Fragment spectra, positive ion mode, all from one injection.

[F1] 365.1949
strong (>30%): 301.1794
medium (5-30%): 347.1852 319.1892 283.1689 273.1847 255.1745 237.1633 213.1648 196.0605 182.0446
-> Likely formula C20H28O6 ([M+H]+, ion C20H29O6+). Observed at 3.0 min.
Annotated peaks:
  347.1852: C20H27O5+ loss of H2O
  301.1794: C19H25O3+ loss of CH2O2 + H2O
  283.1689: C19H23O2+ loss of CH6O4
  273.1847: C18H25O2+ loss of C2H4O4
  255.1745: C18H23O+
  237.1633: C18H21+
Chance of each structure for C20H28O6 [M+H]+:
  C=C1CC23CC1(O)CC(O)C2C1(C)CCCC(C)(C(=O)O)C1C3C(=O)O, p=8%
  C=C1CC23CC1(O)CCC2C1(C)CC(O)CC(C)(C(=O)O)C1C3C(=O)O, p=7%
  C=C1CC2(C=O)CC1(O)CCC2C1(C)CCCC(C)(C(=O)O)C1C(=O)O, p=3%
  something else, p=82%

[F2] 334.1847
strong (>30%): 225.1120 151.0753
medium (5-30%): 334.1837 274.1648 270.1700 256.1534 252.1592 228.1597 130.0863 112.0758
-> Best ion formula, uncertain: C15H28NO7+. Observed at 3.0 min.
Annotated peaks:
  334.1837: C15H28NO7+ (precursor)
  274.1648: C13H24NO5+ loss of C2H4O2
  270.1700: C14H24NO4+ loss of CH2O2 + H2O
  256.1534: C13H22NO4+ loss of C2H6O3
  252.1592: C14H22NO3+ loss of CH6O4
  228.1597: C12H22NO3+
  225.1120: C12H17O4+
  151.0753: C9H11O2+
  130.0863: C6H12NO2+
  112.0758: C6H10NO+

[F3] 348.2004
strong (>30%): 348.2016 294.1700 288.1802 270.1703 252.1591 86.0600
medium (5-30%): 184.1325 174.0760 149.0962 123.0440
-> Best ion formula, uncertain: C16H30NO7+. Observed at 3.0 min.
Annotated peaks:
  348.2016: C16H30NO7+ (precursor)
  294.1700: C16H24NO4+ loss of 3 H2O
  288.1802: C14H26NO5+ loss of C2H4O2
  270.1703: C14H24NO4+ loss of C2H6O3
  252.1591: C14H22NO3+ loss of C2H8O4
  184.1325: C10H18NO2+
  174.0760: C7H12NO4+
  149.0962: C10H13O+
  123.0440: C7H7O2+
  86.0600: C4H8NO+

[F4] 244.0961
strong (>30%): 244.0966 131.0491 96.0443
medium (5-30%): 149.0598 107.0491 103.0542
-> Composition C14H14NO3+; not identified further. Observed at 3.1 min.
Annotated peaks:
  244.0966: C14H14NO3+ (precursor)
  149.0598: C9H9O2+ loss of C5H5NO
  131.0491: C9H7O+
  107.0491: C7H7O+
  103.0542: C8H7+
  96.0443: C5H6NO+
Chance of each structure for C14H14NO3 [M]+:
  2-(3-hydroxypyridin-1-ium-1-yl)-3-phenylpropanoate, O=C(O)C(Cc1ccccc1)[n+]1cccc(O)c1, p=30%
  something else, p=70%

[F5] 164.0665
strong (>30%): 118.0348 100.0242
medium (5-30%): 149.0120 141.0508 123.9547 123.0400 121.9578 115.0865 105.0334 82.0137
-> Unknown. Observed at 3.1 min.

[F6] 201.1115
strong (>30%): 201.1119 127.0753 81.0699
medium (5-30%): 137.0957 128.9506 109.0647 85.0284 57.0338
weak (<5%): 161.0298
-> Composition C10H17O4+; not identified further. Observed at 3.1 min.
Annotated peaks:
  201.1119: C10H17O4+ (precursor)
  137.0957: C9H13O+ loss of CH2O2 + H2O
  127.0753: C7H11O2+ loss of C3H6O2
  109.0647: C7H9O+ loss of C3H8O3
  85.0284: C4H5O2+
  81.0699: C6H9+
  57.0338: C3H5O+

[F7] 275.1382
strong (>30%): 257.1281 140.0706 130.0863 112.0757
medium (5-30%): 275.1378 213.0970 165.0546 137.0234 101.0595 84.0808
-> Likely formula C15H18N2O3 ([M+H]+, ion C15H19N2O3+). Observed at 3.1 min.
Annotated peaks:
  275.1378: C15H19N2O3+ (precursor)
  257.1281: C15H17N2O2+ loss of H2O
  165.0546: C9H9O3+
  140.0706: C7H10NO2+
  137.0234: C7H5O3+
  130.0863: C6H12NO2+
  112.0757: C6H10NO+
  101.0595: C5H9O2+
  84.0808: C5H10N+
Chance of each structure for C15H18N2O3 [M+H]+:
  O=C(O)CCCCNCC(=O)c1c[nH]c2ccccc12 (in silico), p=10%
  something else, p=90%

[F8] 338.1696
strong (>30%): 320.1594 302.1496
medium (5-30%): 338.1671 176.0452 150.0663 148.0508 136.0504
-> Composition C16H24N3O5+; not identified further. Observed at 3.1 min.
Annotated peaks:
  338.1671: C16H24N3O5+ (precursor)
  320.1594: C16H22N3O4+ loss of H2O
  302.1496: C16H20N3O3+ loss of 2 H2O
  176.0452: C8H6N3O2+
  150.0663: C7H8N3O+
  148.0508: C7H6N3O+
  136.0504: C6H6N3O+

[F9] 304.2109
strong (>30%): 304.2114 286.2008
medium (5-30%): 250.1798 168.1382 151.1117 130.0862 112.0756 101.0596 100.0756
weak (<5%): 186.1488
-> Likely formula C15H29NO5 ([M+H]+, ion C15H30NO5+). Observed at 3.1 min.
Annotated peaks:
  304.2114: C15H30NO5+ (precursor)
  286.2008: C15H28NO4+ loss of H2O
  250.1798: C15H24NO2+ loss of 3 H2O
  186.1488: C10H20NO2+
  168.1382: C10H18NO+
  151.1117: C10H15O+
  130.0862: C6H12NO2+
  112.0756: C6H10NO+
  101.0596: C5H9O2+
  100.0756: C5H10NO+

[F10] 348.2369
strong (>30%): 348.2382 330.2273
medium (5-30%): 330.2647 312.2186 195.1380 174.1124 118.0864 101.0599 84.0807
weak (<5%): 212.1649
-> Likely formula C17H33NO6 ([M+H]+, ion C17H34NO6+). Observed at 3.1 min.
Annotated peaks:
  348.2382: C17H34NO6+ (precursor)
  330.2273: C17H32NO5+ loss of H2O
  212.1649: C12H22NO2+
  174.1124: C8H16NO3+
  118.0864: C5H12NO2+
  101.0599: C5H9O2+
  84.0807: C5H10N+

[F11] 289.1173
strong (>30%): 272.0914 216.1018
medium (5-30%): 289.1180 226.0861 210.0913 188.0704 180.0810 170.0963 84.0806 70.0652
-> Composition C15H17N2O4+; not identified further. Observed at 3.1 min.
Annotated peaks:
  289.1180: C15H17N2O4+ (precursor)
  272.0914: C15H14NO4+ loss of NH3
  226.0861: C14H12NO2+ loss of CH5NO2
  216.1018: C13H14NO2+ loss of C2H3NO2
  210.0913: C14H12NO+ loss of CH5NO3
  188.0704: C11H10NO2+
  180.0810: C13H10N+
  170.0963: C12H12N+
  84.0806: C5H10N+
  70.0652: C4H8N+

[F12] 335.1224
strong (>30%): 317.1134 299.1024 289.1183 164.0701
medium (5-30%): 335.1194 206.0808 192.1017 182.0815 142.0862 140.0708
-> Likely formula C16H18N2O6 ([M+H]+, ion C16H19N2O6+). Observed at 3.2 min.
Annotated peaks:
  317.1134: C16H17N2O5+ loss of H2O
  299.1024: C16H15N2O4+ loss of 2 H2O
  289.1183: C15H17N2O4+ loss of CH2O2
  206.0808: C11H12NO3+
  192.1017: C11H14NO2+
  182.0815: C9H12NO3+
  164.0701: C9H10NO2+
  142.0862: C7H12NO2+
  140.0708: C7H10NO2+

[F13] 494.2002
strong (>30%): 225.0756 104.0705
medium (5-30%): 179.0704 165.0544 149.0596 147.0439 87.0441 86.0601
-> Best ion formula, uncertain: C24H32NO10+. Observed at 3.2 min.
Annotated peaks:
  225.0756: C11H13O5+
  179.0704: C10H11O3+
  165.0544: C9H9O3+
  149.0596: C9H9O2+
  147.0439: C9H7O2+
  87.0441: C4H7O2+

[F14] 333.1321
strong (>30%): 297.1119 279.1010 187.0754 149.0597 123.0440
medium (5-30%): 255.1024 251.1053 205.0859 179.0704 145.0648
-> Composition C18H21O6+; not identified further. Observed at 3.2 min.
Annotated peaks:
  297.1119: C18H17O4+ loss of 2 H2O
  279.1010: C18H15O3+ loss of 3 H2O
  255.1024: C16H15O3+ loss of C2H6O3
  205.0859: C12H13O3+
  187.0754: C12H11O2+
  179.0704: C10H11O3+
  149.0597: C9H9O2+
  145.0648: C10H9O+
  123.0440: C7H7O2+

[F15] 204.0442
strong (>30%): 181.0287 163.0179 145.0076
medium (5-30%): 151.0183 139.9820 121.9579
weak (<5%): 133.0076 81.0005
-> No annotation. Observed at 3.2 min.

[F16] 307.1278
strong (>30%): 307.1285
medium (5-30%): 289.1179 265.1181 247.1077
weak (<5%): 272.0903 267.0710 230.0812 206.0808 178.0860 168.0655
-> Likely formula C15H18N2O5 ([M+H]+, ion C15H19N2O5+). Observed at 3.2 min.
Annotated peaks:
  307.1285: C15H19N2O5+ (precursor)
  289.1179: C15H17N2O4+ loss of H2O
  265.1181: C13H17N2O4+ loss of C2H2O
  247.1077: C13H15N2O3+ loss of C2H4O2
  230.0812: C13H12NO3+ loss of C2H7NO2
  206.0808: C11H12NO3+
  178.0860: C10H12NO2+
  168.0655: C8H10NO3+

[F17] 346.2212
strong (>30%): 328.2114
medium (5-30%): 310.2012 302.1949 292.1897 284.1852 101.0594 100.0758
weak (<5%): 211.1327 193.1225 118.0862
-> Likely formula C17H31NO6 ([M+H]+, ion C17H32NO6+). Observed at 3.2 min.
Annotated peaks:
  328.2114: C17H30NO5+ loss of H2O
  310.2012: C17H28NO4+ loss of 2 H2O
  292.1897: C17H26NO3+ loss of 3 H2O
  284.1852: C15H26NO4+ loss of C2H6O2
  211.1327: C12H19O3+
  118.0862: C5H12NO2+
  101.0594: C5H9O2+
  100.0758: C5H10NO+

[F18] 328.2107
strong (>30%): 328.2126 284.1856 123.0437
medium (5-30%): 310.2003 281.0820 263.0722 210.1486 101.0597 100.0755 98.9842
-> Composition C17H30NO5+; not identified further. Observed at 3.2 min.
Annotated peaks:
  328.2126: C17H30NO5+ (precursor)
  310.2003: C17H28NO4+ loss of H2O
  284.1856: C15H26NO4+ loss of C2H4O
  210.1486: C12H20NO2+
  123.0437: C7H7O2+
  101.0597: C5H9O2+
  100.0755: C5H10NO+

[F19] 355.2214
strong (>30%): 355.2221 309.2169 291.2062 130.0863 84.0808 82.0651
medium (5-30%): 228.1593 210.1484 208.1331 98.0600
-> Best ion formula, uncertain: C18H31N2O5+. Another ion of the same compound would help confirm this. Observed at 3.3 min.
Annotated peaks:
  355.2221: C18H31N2O5+ (precursor)
  309.2169: C17H29N2O3+ loss of CH2O2
  291.2062: C17H27N2O2+ loss of CH2O2 + H2O
  228.1593: C12H22NO3+
  210.1484: C12H20NO2+
  208.1331: C12H18NO2+
  130.0863: C6H12NO2+
  98.0600: C5H8NO+
  84.0808: C5H10N+
  82.0651: C5H8N+

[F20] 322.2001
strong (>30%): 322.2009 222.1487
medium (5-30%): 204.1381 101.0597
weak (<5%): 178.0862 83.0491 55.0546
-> Composition C18H28NO4+; not identified further. Observed at 3.3 min.
Annotated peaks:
  322.2009: C18H28NO4+ (precursor)
  222.1487: C13H20NO2+
  204.1381: C13H18NO+
  178.0862: C10H12NO2+
  101.0597: C5H9O2+
  83.0491: C5H7O+
  55.0546: C4H7+

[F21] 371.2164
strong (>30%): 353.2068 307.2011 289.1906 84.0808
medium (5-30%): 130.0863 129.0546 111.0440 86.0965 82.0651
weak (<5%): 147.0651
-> Composition C18H31N2O6+; not identified further. Observed at 3.3 min.
Annotated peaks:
  353.2068: C18H29N2O5+ loss of H2O
  307.2011: C17H27N2O3+ loss of CH2O2 + H2O
  289.1906: C17H25N2O2+ loss of CH6O4
  147.0651: C6H11O4+
  130.0863: C6H12NO2+
  129.0546: C6H9O3+
  111.0440: C6H7O2+
  86.0965: C5H12N+
  84.0808: C5H10N+
  82.0651: C5H8N+

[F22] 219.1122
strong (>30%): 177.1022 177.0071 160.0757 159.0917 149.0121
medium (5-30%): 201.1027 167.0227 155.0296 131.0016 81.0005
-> Likely formula C12H14N2O2 ([M+H]+, ion C12H15N2O2+). Observed at 3.3 min.
Annotated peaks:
  201.1027: C12H13N2O+ loss of H2O
  177.1022: C10H13N2O+ loss of C2H2O
  160.0757: C10H10NO+ loss of C2H5NO
  159.0917: C10H11N2+ loss of C2H4O2

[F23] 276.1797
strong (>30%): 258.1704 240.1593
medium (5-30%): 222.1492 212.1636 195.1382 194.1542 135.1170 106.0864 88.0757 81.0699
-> Likely formula C13H25NO5 ([M+H]+, ion C13H26NO5+). Observed at 3.3 min.
Annotated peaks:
  258.1704: C13H24NO4+ loss of H2O
  240.1593: C13H22NO3+ loss of 2 H2O
  222.1492: C13H20NO2+ loss of 3 H2O
  212.1636: C12H22NO2+ loss of CH2O2 + H2O
  195.1382: C12H19O2+ loss of CH7NO3
  194.1542: C12H20NO+ loss of CH6O4
  135.1170: C10H15+
  106.0864: C4H12NO2+
  88.0757: C4H10NO+
  81.0699: C6H9+

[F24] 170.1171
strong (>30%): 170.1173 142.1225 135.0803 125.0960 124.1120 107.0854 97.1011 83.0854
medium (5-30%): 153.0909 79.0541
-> Composition C9H16NO2+; not identified further. Observed at 3.3 min.
Annotated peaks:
  170.1173: C9H16NO2+ (precursor)
  153.0909: C9H13O2+ loss of NH3
  142.1225: C8H16NO+ loss of CO
  135.0803: C9H11O+ loss of H2O + NH3
  125.0960: C8H13O+ loss of CH3NO
  124.1120: C8H14N+ loss of CH2O2
  107.0854: C8H11+ loss of CH5NO2
  97.1011: C7H13+ loss of C2H3NO2
  83.0854: C6H11+ loss of C3H5NO2
  79.0541: C6H7+ loss of C3H9NO2

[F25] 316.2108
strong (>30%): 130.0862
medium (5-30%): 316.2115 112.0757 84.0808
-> Likely formula C16H29NO5 ([M+H]+, ion C16H30NO5+). Observed at 3.3 min.
Annotated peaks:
  316.2115: C16H30NO5+ (precursor)
  130.0862: C6H12NO2+
  112.0757: C6H10NO+
  84.0808: C5H10N+

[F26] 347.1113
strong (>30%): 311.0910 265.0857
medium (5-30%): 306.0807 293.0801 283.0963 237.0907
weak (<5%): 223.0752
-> Likely formula C18H18O7 ([M+H]+, ion C18H19O7+). Observed at 3.3 min.
Annotated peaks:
  311.0910: C18H15O5+ loss of 2 H2O
  293.0801: C18H13O4+ loss of 3 H2O
  283.0963: C17H15O4+ loss of CH2O2 + H2O
  265.0857: C17H13O3+ loss of CH6O4
  237.0907: C16H13O2+
  223.0752: C15H11O2+
Chance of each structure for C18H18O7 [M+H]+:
  Icacenone, O=C1CC2C(CC3OC(=O)C4C3C23COC4(O)C(O)C3)c2occc21, p=10%
  O=C1OCC(C(O)c2ccc(O)c(O)c2)C1Cc1ccc(O)c(O)c1, p=6%
  O=C(O)CCCC1=C(CCCC(=O)O)C(=O)c2c(O)cccc2C1=O, p=3%
  something else, p=81%

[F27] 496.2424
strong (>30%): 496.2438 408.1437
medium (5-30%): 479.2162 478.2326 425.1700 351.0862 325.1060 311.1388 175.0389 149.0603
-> Likely formula C27H33N3O6 ([M+H]+, ion C27H34N3O6+). Observed at 3.4 min.
Annotated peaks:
  496.2438: C27H34N3O6+ (precursor)
  479.2162: C27H31N2O6+ loss of NH3
  478.2326: C27H32N3O5+ loss of H2O
  425.1700: C23H25N2O6+ loss of C4H9N
  408.1437: C23H22NO6+ loss of C4H12N2
  351.0862: C20H15O6+
  311.1388: C18H19N2O3+
  175.0389: C10H7O3+
  149.0603: C9H9O2+
Chance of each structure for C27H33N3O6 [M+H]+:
  COc1ccc2cc1Oc1cc(cc(OC)c1O)C=CC(=O)NCCCCNCCCNC(=O)C=C2, p=7%
  COc1cc2ccc1Oc1cc(cc(OC)c1O)C=CC(=O)NCCCCNCCCNC(=O)C=C2 (in silico), p=5%
  COc1c2ccc(c1OC)Oc1cc(ccc1O)C=CC(=O)NCCCNCCCCNC(=O)C=C2, p=4%
  something else, p=84%

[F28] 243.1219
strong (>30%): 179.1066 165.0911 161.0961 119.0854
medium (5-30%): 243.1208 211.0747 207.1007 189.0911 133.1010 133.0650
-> Likely formula C12H18O5 ([M+H]+, ion C12H19O5+). Observed at 3.4 min.
Annotated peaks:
  243.1208: C12H19O5+ (precursor)
  207.1007: C12H15O3+ loss of 2 H2O
  189.0911: C12H13O2+ loss of 3 H2O
  179.1066: C11H15O2+ loss of CH2O2 + H2O
  165.0911: C10H13O2+ loss of C2H6O3
  161.0961: C11H13O+ loss of CH6O4
  133.1010: C10H13+
  133.0650: C9H9O+
  119.0854: C9H11+

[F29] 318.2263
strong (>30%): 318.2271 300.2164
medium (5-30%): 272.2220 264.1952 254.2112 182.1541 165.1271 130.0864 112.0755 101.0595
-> Likely formula C16H31NO5 ([M+H]+, ion C16H32NO5+). Observed at 3.5 min.
Annotated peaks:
  318.2271: C16H32NO5+ (precursor)
  300.2164: C16H30NO4+ loss of H2O
  272.2220: C15H30NO3+ loss of CH2O2
  264.1952: C16H26NO2+ loss of 3 H2O
  254.2112: C15H28NO2+ loss of CH2O2 + H2O
  182.1541: C11H20NO+
  165.1271: C11H17O+
  130.0864: C6H12NO2+
  112.0755: C6H10NO+
  101.0595: C5H9O2+

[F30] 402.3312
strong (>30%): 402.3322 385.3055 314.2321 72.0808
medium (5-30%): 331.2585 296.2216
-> Likely formula C21H43N3O4 ([M+H]+, ion C21H44N3O4+). Observed at 3.5 min.
Annotated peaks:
  402.3322: C21H44N3O4+ (precursor)
  385.3055: C21H41N2O4+ loss of NH3
  331.2585: C17H35N2O4+ loss of C4H9N
  314.2321: C17H32NO4+ loss of C4H12N2
  72.0808: C4H10N+
Chance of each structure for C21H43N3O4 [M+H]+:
  NCCCCNCCCNC(=O)CC(O)CCCCCCCCCCC(=O)O (in silico), p=7%
  NCCCNCCCCNC(=O)CC(O)CCCCCCCCCCC(=O)O (in silico), p=4%
  something else, p=89%

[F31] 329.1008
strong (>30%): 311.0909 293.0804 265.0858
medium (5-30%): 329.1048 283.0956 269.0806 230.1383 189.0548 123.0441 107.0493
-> Likely formula C18H16O6 ([M+H]+, ion C18H17O6+). Observed at 3.5 min.
Annotated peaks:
  329.1048: C18H17O6+ (precursor)
  311.0909: C18H15O5+ loss of H2O
  293.0804: C18H13O4+ loss of 2 H2O
  283.0956: C17H15O4+ loss of CH2O2
  269.0806: C16H13O4+ loss of C2H4O2
  265.0858: C17H13O3+ loss of CH2O2 + H2O
  189.0548: C11H9O3+
  123.0441: C7H7O2+
  107.0493: C7H7O+
Chance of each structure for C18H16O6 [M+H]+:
  Americanin D, O=CC=Cc1cc(O)c2c(c1)C(CO)C(c1ccc(O)c(O)c1)O2, p=7%
  2,4-bis(4-hydroxyphenyl)cyclobutane-1,3-dicarboxylic acid, O=C(O)C1C(c2ccc(O)cc2)C(C(=O)O)C1c1ccc(O)cc1, p=5%
  3,4-bis(2-hydroxyphenyl)cyclobutane-1,2-dicarboxylic acid, O=C(O)C1C(C(=O)O)C(c2ccccc2O)C1c1ccccc1O, p=4%
  something else, p=84%

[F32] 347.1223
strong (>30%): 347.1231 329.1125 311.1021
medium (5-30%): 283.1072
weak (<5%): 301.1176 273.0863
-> Likely formula C17H18N2O6 ([M+H]+, ion C17H19N2O6+). Observed at 3.5 min.
Annotated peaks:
  347.1231: C17H19N2O6+ (precursor)
  329.1125: C17H17N2O5+ loss of H2O
  311.1021: C17H15N2O4+ loss of 2 H2O
  301.1176: C16H17N2O4+ loss of CH2O2
  283.1072: C16H15N2O3+ loss of CH2O2 + H2O
  273.0863: C14H13N2O4+ loss of C3H6O2
Chance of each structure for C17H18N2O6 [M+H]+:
  O=Cc1cc(CCC(=O)O)c(Cc2[nH]c(C=O)cc2CCC(=O)O)[nH]1, p=21%
  something else, p=79%

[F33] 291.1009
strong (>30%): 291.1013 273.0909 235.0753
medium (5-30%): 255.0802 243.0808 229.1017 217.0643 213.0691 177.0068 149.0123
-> The ion is best explained as C19H15O3+. Observed at 3.5 min.
Annotated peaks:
  291.1013: C19H15O3+ (precursor)
  273.0909: C19H13O2+ loss of H2O
  255.0802: C19H11O+ loss of 2 H2O
  243.0808: C18H11O+ loss of CH4O2
  235.0753: C16H11O2+ loss of C3H4O
  229.1017: C18H13+ loss of CH2O3
  217.0643: C16H9O+ loss of C3H6O2
  213.0691: C17H9+ loss of C2H6O3

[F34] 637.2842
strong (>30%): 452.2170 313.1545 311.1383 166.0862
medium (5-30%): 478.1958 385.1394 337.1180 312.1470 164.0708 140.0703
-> Likely formula C33H40N4O9 ([M+H]+, ion C33H41N4O9+). Observed at 3.5 min.
Annotated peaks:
  478.1958: C26H28N3O6+
  452.2170: C25H30N3O5+
  385.1394: C20H21N2O6+
  337.1180: C19H17N2O4+
  313.1545: C18H21N2O3+
  312.1470: C18H20N2O3+•
  311.1383: C18H19N2O3+
  166.0862: C9H12NO2+
  164.0708: C9H10NO2+
  140.0703: C7H10NO2+
Chance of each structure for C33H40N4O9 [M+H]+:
  CC1=C(CCC(=O)O)C(=Cc2[nH]c(CC3NC(=O)C(C(O)CO)=C3C)c(C)c2CCC(=O)O)N=C1C=C1NC(=O)C(C)=C1CCO (in silico), p=6%
  Cc1c(C=O)[nH]c(Cc2[nH]c3c(c2C)C(=O)C(C(=O)O)C3c2[nH]c(CC3NC(=O)C(CO)C3C)c(C)c2CCC(=O)O)c1CCO (in silico), p=4%
  something else, p=90%

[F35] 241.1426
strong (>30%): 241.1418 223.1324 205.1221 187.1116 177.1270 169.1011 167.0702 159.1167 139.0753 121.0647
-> Likely formula C13H20O4 ([M+H]+, ion C13H21O4+). Observed at 3.5 min.
Annotated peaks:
  241.1418: C13H21O4+ (precursor)
  223.1324: C13H19O3+ loss of H2O
  205.1221: C13H17O2+ loss of 2 H2O
  187.1116: C13H15O+ loss of 3 H2O
  177.1270: C12H17O+ loss of CH2O2 + H2O
  169.1011: C13H13+ loss of H8O4
  167.0702: C9H11O3+ loss of C4H10O
  159.1167: C12H15+ loss of CH6O4
  139.0753: C8H11O2+
  121.0647: C8H9O+

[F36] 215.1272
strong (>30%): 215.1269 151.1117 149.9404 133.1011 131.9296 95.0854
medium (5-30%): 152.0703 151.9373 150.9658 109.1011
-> Likely formula C11H18O4 ([M+H]+, ion C11H19O4+). Observed at 3.5 min.
Annotated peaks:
  215.1269: C11H19O4+ (precursor)
  151.1117: C10H15O+ loss of CH2O2 + H2O
  133.1011: C10H13+ loss of CH6O4
  109.1011: C8H13+
  95.0854: C7H11+

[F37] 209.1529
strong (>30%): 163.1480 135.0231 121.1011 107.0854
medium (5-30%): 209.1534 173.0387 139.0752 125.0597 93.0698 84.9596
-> Composition C13H21O2+; not identified further. Observed at 3.6 min.
Annotated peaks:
  209.1534: C13H21O2+ (precursor)
  163.1480: C12H19+ loss of CH2O2
  139.0752: C8H11O2+ loss of C5H10
  125.0597: C7H9O2+ loss of C6H12
  121.1011: C9H13+ loss of C4H8O2
  107.0854: C8H11+
  93.0698: C7H9+

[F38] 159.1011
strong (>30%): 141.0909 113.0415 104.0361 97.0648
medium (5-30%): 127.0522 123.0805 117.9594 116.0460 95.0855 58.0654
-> Likely formula C8H14O3 ([M+H]+, ion C8H15O3+). Observed at 3.6 min.
Annotated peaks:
  141.0909: C8H13O2+ loss of H2O
  123.0805: C8H11O+ loss of 2 H2O
  97.0648: C6H9O+ loss of C2H6O2
  95.0855: C7H11+ loss of CH2O2 + H2O

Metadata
Sample origin: Elephas maximus
Mass spectrometer: Q Exactive
Preparation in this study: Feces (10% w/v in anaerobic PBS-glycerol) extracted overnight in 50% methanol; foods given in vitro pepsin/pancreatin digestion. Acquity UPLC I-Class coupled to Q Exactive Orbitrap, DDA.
Method: LC-MS/MS, Q Exactive, DDA
Extract: 50% methanol
Material: feces
Project: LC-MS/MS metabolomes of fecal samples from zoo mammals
